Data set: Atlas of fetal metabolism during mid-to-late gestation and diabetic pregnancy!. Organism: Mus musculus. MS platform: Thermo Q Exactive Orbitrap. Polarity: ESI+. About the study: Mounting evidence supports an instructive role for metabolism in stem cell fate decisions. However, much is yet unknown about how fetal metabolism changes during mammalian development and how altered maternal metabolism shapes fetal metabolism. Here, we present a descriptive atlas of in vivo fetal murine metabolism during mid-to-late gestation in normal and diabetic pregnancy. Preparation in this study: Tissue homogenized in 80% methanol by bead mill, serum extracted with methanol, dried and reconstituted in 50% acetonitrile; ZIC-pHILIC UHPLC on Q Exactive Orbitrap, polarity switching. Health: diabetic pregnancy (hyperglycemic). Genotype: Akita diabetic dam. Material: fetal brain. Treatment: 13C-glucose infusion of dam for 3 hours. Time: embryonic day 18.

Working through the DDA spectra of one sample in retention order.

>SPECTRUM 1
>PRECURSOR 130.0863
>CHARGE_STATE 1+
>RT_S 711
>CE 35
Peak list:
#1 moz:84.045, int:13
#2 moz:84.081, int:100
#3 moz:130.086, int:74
Assigned ions: 84.081 C5H10N+, 84.045 C4H6NO+. C6H12NO2+; most likely C6H11NO2 as [M+H]+. No structure assigned. Class: Carboxylic acids and derivatives. (p = 0.97).
Possible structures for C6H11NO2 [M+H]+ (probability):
  Pipecolic acid, O=C(O)C1CCCCN1 (0.30)
  other (0.70)

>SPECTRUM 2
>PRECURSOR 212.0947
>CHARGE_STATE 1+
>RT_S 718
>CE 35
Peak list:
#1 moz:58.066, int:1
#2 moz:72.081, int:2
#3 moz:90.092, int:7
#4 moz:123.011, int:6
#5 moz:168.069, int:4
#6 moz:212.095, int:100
Fragment formulas: 168.069 C5H14NO3S+, 123.011 C3H7O3S+, 90.092 C4H12NO+. The ion is C7H18NO4S+. Class: Organic sulfonic acids and derivatives. (p = 1.00)

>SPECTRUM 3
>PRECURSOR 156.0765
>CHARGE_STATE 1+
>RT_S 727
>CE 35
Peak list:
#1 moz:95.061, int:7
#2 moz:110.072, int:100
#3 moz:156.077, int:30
Fragments: 110.072 C5H8N3+, 95.061 C5H7N2+. Best structure, with high confidence: histidine, NC(Cc1c[nH]cn1)C(=O)O (C6H9N3O2, [M+H]+). Class: Carboxylic acids and derivatives. (p = 0.91).
Possible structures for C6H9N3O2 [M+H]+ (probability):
  histidine, NC(Cc1c[nH]cn1)C(=O)O (0.91)
  other (0.09)

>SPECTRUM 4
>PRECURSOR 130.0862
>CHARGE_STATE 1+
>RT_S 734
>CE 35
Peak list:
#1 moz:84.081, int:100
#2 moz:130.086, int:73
C6H12NO2+; most likely C6H11NO2 as [M+H]+. No structure assigned. Class: Carboxylic acids and derivatives. (p = 0.97).
Possible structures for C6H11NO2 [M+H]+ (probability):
  Pipecolic acid, O=C(O)C1CCCCN1 (0.09)
  5-methylpyrrolidine-2-carboxylic acid, CC1CCC(C(=O)O)N1 (0.06)
  4-Methyl-2-pyroolidine carboxylic acid, CC1CNC(C(=O)O)C1 (0.05)
  other (0.80)

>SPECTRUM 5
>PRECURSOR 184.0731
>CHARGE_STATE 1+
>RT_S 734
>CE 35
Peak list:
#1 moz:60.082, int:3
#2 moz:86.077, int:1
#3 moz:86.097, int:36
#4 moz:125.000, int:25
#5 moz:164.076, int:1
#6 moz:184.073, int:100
Best structure, with high confidence: Phosphocholine, C[N+](C)(C)CCOP(=O)([O-])O (C5H15NO4P, [M]+). (p = 0.96).
Possible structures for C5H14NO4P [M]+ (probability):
  Phosphocholine, C[N+](C)(C)CCOP(=O)([O-])O (0.96)
  other (0.04)

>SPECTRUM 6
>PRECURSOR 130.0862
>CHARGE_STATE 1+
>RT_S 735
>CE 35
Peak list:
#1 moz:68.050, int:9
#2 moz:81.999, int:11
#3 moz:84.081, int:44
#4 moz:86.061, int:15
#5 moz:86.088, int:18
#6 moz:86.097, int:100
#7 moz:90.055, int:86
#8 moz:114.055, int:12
Fragment formulas: 90.055 C3H8NO2+, 86.097 C5H12N+. The ion is C6H12NO2+. (p = 1.00)

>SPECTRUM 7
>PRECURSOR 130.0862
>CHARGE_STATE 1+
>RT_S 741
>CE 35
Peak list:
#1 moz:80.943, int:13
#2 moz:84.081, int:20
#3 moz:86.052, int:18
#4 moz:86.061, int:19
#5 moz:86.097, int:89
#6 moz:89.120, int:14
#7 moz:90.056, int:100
Main product ions: 90.056 C3H8NO2+, 86.097 C5H12N+, 86.061 C4H8NO+, 84.081 C5H10N+. The ion is C6H12NO2+. (p = 1.00)

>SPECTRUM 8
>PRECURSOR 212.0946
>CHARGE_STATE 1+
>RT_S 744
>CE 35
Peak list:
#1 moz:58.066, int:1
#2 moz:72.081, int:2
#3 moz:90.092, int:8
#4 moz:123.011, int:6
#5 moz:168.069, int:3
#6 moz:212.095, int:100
The ion is C7H18NO4S+. Class: Organic sulfonic acids and derivatives. (p = 1.00)

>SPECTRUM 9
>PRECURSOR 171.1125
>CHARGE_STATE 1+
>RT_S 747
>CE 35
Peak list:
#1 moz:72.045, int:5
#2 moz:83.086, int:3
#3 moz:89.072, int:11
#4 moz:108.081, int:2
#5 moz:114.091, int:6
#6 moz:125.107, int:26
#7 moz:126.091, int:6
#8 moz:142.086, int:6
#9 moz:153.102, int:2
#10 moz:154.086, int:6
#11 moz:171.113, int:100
Peaks explained: 125.107 C7H13N2+, 114.091 C6H12NO+, 89.072 C3H9N2O+. The ion is C8H15N2O2+. (p = 0.99)

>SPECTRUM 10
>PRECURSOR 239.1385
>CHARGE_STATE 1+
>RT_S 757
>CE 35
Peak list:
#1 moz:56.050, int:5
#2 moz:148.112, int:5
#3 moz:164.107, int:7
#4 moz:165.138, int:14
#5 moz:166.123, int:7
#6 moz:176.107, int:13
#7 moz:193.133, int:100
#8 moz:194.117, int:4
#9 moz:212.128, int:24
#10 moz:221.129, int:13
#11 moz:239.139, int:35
Fragments: 221.129 C12H17N2O2+, 212.128 C11H18NO3+, 193.133 C11H17N2O+, 176.107 C11H14NO+, 165.138 C10H17N2+, 164.107 C10H14NO+. The ion is C12H19N2O3+. Class: Carboxylic acids and derivatives. (p = 0.98).
Possible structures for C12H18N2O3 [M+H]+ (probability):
  O=C(O)C1C2CNCC(C2)C2CCCC(=O)N21 (0.04)
  2-amino-6-(2-formyl-5-methylpyrrol-1-yl)hexanoic acid, Cc1ccc(C=O)n1CCCCC(N)C(=O)O (in silico) (0.04)
  O=C(O)C1CC2(CN1)CC1(CCCC1)NC2=O (0.03)
  other (0.89)

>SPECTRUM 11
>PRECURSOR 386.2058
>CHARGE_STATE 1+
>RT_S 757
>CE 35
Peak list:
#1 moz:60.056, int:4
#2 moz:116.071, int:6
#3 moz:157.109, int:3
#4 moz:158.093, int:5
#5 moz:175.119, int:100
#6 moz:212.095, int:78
Unassigned.

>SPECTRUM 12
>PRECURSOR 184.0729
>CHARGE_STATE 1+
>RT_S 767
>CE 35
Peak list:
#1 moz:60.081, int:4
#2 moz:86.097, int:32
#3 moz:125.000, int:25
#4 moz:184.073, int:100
Peaks explained: 125.000 C2H6O4P+, 86.097 C5H12N+, 60.081 C3H10N+. Best structure, with high confidence: Phosphocholine, C[N+](C)(C)CCOP(=O)([O-])O (C5H15NO4P, [M]+). (p = 0.96).
Possible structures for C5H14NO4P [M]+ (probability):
  Phosphocholine, C[N+](C)(C)CCOP(=O)([O-])O (0.96)
  other (0.04)

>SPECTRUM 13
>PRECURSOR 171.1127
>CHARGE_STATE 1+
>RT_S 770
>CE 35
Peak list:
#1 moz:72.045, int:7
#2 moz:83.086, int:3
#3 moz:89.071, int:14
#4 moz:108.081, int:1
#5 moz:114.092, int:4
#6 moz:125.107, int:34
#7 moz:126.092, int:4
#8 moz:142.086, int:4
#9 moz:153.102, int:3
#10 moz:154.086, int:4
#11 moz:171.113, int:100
Main product ions: 154.086 C8H12NO2+, 126.092 C7H12NO+, 125.107 C7H13N2+, 114.092 C6H12NO+, 89.071 C3H9N2O+, 72.045 C3H6NO+. The ion is C8H15N2O2+. (p = 0.99).
Possible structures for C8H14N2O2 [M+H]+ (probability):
  1,5-diazecane-2,6-dione, O=C1CCCCNC(=O)CCN1 (0.10)
  other (0.90)

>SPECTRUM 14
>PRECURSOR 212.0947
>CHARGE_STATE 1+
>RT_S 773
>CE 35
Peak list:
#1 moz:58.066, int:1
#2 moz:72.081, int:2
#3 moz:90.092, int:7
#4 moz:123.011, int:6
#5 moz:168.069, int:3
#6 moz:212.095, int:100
The ion is C7H18NO4S+. Class: Organic sulfonic acids and derivatives. (p = 1.00)

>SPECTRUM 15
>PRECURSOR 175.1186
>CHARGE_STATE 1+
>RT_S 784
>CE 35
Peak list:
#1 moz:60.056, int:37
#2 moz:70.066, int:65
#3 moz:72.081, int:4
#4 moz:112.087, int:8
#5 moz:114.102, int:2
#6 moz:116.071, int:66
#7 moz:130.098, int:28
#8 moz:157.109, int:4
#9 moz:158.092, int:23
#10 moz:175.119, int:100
Peaks explained: 130.098 C5H12N3O+, 116.071 C5H10NO2+, 70.066 C4H8N+. Arginine, C6H14N4O2, [M+H]+, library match (level 2). SMILES N=C(N)NCCCC(N)C(=O)O. Belongs to Carboxylic acids and derivatives.

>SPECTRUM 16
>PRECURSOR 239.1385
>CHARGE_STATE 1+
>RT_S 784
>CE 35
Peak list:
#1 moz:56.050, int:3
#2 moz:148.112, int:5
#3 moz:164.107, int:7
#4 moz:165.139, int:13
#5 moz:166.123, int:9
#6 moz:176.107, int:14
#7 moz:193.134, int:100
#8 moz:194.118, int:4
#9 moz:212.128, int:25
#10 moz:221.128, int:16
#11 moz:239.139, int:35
Fragment formulas: 221.128 C12H17N2O2+, 212.128 C11H18NO3+, 193.134 C11H17N2O+, 176.107 C11H14NO+. The ion is C12H19N2O3+. Class: Carboxylic acids and derivatives. (p = 0.98).
Possible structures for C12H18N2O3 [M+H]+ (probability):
  O=C(O)C1C2CNCC(C2)C2CCCC(=O)N21 (0.04)
  2-amino-6-(2-formyl-5-methylpyrrol-1-yl)hexanoic acid, Cc1ccc(C=O)n1CCCCC(N)C(=O)O (in silico) (0.04)
  O=C(O)C1CC2(CN1)CC1(CCCC1)NC2=O (0.03)
  other (0.89)

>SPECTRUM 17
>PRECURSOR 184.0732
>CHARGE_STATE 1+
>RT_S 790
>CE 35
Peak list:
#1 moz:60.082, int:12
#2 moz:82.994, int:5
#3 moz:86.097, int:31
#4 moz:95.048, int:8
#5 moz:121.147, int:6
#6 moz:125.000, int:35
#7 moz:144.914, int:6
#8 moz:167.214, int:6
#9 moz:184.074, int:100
Fragment formulas: 125.000 C2H6O4P+, 86.097 C5H12N+, 60.082 C3H10N+. The ion is C5H15NO4P+. (p = 0.99)

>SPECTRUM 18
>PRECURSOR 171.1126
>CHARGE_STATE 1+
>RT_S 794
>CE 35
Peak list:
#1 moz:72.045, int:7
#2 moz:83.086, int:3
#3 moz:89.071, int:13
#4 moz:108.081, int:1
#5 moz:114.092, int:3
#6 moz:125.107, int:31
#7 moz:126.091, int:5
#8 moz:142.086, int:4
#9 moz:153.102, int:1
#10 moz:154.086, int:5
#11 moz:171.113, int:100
Fragments: 125.107 C7H13N2+, 89.071 C3H9N2O+, 72.045 C3H6NO+. The ion is C8H15N2O2+. (p = 0.99).
Possible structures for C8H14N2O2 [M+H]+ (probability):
  1,5-diazecane-2,6-dione, O=C1CCCCNC(=O)CCN1 (0.10)
  other (0.90)

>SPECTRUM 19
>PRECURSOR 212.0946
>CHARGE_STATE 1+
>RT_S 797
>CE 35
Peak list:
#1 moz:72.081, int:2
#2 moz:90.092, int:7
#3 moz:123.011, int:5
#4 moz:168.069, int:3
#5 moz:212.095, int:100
Main product ions: 168.069 C5H14NO3S+, 123.011 C3H7O3S+, 90.092 C4H12NO+. The ion is C7H18NO4S+. Class: Organic sulfonic acids and derivatives. (p = 1.00).
Possible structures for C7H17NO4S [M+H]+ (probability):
  C[N+](C)(CCO)CCCS(=O)(=O)[O-] (0.30)
  other (0.70)

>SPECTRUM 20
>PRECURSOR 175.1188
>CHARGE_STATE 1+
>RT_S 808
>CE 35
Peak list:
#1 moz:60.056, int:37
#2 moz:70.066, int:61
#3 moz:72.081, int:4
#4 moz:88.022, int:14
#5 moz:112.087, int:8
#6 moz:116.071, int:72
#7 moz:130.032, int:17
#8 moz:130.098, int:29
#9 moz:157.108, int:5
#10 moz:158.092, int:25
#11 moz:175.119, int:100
Fragment formulas: 130.098 C5H12N3O+, 116.071 C5H10NO2+, 70.066 C4H8N+. Neutral formula C6H14N4O2 ([M+H]+); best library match Arginine, SMILES N=C(N)NCCCC(N)C(=O)O. Compound class: Organic acids and derivatives > Carboxylic acids and derivatives.

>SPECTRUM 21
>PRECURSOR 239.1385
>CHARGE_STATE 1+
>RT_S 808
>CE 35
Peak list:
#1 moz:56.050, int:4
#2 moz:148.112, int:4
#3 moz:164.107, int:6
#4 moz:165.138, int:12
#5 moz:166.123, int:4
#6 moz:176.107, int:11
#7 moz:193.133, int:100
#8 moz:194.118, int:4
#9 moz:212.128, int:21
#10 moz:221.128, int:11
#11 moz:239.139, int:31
Peaks explained: 212.128 C11H18NO3+, 193.133 C11H17N2O+. The ion is C12H19N2O3+. Class: Carboxylic acids and derivatives. (p = 0.98).
Possible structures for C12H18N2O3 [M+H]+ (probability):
  O=C(O)C1C2CNCC(C2)C2CCCC(=O)N21 (0.04)
  2-amino-6-(2-formyl-5-methylpyrrol-1-yl)hexanoic acid, Cc1ccc(C=O)n1CCCCC(N)C(=O)O (in silico) (0.04)
  O=C(O)C1CC2(CN1)CC1(CCCC1)NC2=O (0.03)
  other (0.89)

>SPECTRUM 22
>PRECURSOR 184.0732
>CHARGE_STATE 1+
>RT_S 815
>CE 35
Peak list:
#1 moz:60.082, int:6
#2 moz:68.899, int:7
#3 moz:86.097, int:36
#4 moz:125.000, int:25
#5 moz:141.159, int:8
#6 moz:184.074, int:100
The ion is C5H15NO4P+. Class: Organic phosphoric acids and derivatives. (p = 1.00)

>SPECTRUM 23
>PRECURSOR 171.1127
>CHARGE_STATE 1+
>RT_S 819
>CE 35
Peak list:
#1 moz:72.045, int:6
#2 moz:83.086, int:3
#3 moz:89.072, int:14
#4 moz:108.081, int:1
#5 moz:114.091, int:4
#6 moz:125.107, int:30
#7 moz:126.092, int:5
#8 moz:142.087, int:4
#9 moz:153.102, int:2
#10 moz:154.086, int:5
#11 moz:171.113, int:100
Fragment formulas: 154.086 C8H12NO2+, 125.107 C7H13N2+, 89.072 C3H9N2O+, 72.045 C3H6NO+. The ion is C8H15N2O2+. (p = 0.99).
Possible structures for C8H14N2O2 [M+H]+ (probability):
  1,5-diazecane-2,6-dione, O=C1CCCCNC(=O)CCN1 (0.10)
  other (0.90)

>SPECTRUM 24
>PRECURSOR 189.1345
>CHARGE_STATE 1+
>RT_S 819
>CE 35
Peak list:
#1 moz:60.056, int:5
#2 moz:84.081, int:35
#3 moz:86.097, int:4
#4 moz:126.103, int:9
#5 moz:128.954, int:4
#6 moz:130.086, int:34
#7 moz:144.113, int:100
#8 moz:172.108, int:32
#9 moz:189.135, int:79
Losses: H3N (ammonia) to 172.108. Putatively Homoarginine (C7H16N4O2, [M+H]+): N=C(N)NCCCCC(N)C(=O)O. Compound class: Carboxylic acids and derivatives.

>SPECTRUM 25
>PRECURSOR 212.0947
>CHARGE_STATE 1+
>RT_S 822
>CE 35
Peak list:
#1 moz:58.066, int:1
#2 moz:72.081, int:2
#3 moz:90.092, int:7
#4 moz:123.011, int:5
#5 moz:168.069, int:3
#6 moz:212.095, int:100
Peaks explained: 168.069 C5H14NO3S+, 123.011 C3H7O3S+, 90.092 C4H12NO+. The ion is C7H18NO4S+. Class: Organic sulfonic acids and derivatives. (p = 1.00)

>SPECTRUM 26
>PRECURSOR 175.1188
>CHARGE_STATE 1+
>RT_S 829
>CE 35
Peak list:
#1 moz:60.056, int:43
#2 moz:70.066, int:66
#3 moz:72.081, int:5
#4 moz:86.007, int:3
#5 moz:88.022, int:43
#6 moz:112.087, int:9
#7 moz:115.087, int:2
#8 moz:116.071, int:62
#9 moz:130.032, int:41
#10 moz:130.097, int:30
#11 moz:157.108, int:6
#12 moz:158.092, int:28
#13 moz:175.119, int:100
Assigned ions: 130.097 C5H12N3O+, 116.071 C5H10NO2+, 70.066 C4H8N+. Formula C6H14N4O2, ion [M+H]+. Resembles Arginine (N=C(N)NCCCC(N)C(=O)O) but not peak for peak; possibly an isomer. Belongs to Organic acids and derivatives / Carboxylic acids and derivatives.

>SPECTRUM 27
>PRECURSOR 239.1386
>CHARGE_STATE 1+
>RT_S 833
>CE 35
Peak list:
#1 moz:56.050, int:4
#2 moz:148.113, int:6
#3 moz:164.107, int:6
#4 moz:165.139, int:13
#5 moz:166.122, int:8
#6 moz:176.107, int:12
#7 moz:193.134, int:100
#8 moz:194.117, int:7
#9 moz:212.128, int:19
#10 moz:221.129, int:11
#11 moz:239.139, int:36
Assigned ions: 212.128 C11H18NO3+, 193.134 C11H17N2O+, 176.107 C11H14NO+, 165.139 C10H17N2+. The ion is C12H19N2O3+. Class: Carboxylic acids and derivatives. (p = 0.98).
Possible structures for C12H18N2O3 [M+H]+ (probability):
  O=C(O)C1C2CNCC(C2)C2CCCC(=O)N21 (0.04)
  2-amino-6-(2-formyl-5-methylpyrrol-1-yl)hexanoic acid, Cc1ccc(C=O)n1CCCCC(N)C(=O)O (in silico) (0.04)
  O=C(O)C1CC2(CN1)CC1(CCCC1)NC2=O (0.03)
  other (0.89)

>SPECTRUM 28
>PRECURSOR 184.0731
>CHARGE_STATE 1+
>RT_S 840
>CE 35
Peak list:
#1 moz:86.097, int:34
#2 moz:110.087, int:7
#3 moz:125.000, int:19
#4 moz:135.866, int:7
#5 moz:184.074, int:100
Fragments: 125.000 C2H6O4P+, 86.097 C5H12N+. The ion is C5H15NO4P+. Class: Organic phosphoric acids and derivatives. (p = 0.92)

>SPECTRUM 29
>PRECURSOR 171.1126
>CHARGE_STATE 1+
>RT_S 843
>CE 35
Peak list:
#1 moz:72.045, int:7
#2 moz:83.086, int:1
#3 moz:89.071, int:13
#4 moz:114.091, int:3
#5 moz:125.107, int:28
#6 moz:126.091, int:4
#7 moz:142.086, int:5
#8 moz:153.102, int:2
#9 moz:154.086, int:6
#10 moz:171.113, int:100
Fragments: 125.107 C7H13N2+, 89.071 C3H9N2O+, 72.045 C3H6NO+. The ion is C8H15N2O2+. (p = 0.99).
Possible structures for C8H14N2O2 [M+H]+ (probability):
  1,5-diazecane-2,6-dione, O=C1CCCCNC(=O)CCN1 (0.10)
  other (0.90)

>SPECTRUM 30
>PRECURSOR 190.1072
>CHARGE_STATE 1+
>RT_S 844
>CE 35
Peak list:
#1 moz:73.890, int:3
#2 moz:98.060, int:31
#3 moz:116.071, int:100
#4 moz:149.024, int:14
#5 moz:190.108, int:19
Main product ions: 116.071 C5H10NO2+, 98.060 C5H8NO+. The ion is C8H16NO4+. Class: Carboxylic acids and derivatives. (p = 1.00)

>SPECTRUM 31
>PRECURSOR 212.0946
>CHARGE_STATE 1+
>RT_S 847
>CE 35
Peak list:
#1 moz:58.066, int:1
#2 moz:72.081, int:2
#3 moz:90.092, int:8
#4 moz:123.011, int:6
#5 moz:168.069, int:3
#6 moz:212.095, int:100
Fragment formulas: 123.011 C3H7O3S+, 90.092 C4H12NO+. The ion is C7H18NO4S+. Class: Organic sulfonic acids and derivatives. (p = 1.00)

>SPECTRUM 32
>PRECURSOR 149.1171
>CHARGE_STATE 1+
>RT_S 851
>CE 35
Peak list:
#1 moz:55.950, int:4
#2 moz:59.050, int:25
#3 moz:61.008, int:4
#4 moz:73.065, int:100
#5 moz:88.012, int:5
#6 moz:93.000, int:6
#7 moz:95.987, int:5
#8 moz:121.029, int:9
Main product ions: 73.065 C4H9O+, 59.050 C3H7O+. C7H17O3+; most likely C7H16O3 as [M+H]+. No structure assigned. Class: Organooxygen compounds. (p = 0.98).
Possible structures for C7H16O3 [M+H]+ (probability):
  1-(1-methoxypropan-2-yloxy)propan-2-ol, COCC(C)OCC(C)O (0.21)
  2-(2-methoxypropoxy)propan-1-ol, COC(C)COC(C)CO (0.03)
  other (0.76)

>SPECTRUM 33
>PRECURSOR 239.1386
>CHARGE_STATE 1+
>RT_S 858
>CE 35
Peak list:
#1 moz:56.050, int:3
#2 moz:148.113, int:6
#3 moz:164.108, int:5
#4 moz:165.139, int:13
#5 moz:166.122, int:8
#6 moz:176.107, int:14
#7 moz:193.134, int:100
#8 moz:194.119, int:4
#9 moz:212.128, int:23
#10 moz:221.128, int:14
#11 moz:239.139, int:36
Assigned ions: 212.128 C11H18NO3+, 193.134 C11H17N2O+. The ion is C12H19N2O3+. Class: Carboxylic acids and derivatives. (p = 0.98).
Possible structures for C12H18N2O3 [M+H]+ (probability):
  O=C(O)C1C2CNCC(C2)C2CCCC(=O)N21 (0.04)
  2-amino-6-(2-formyl-5-methylpyrrol-1-yl)hexanoic acid, Cc1ccc(C=O)n1CCCCC(N)C(=O)O (in silico) (0.04)
  O=C(O)C1CC2(CN1)CC1(CCCC1)NC2=O (0.03)
  other (0.89)
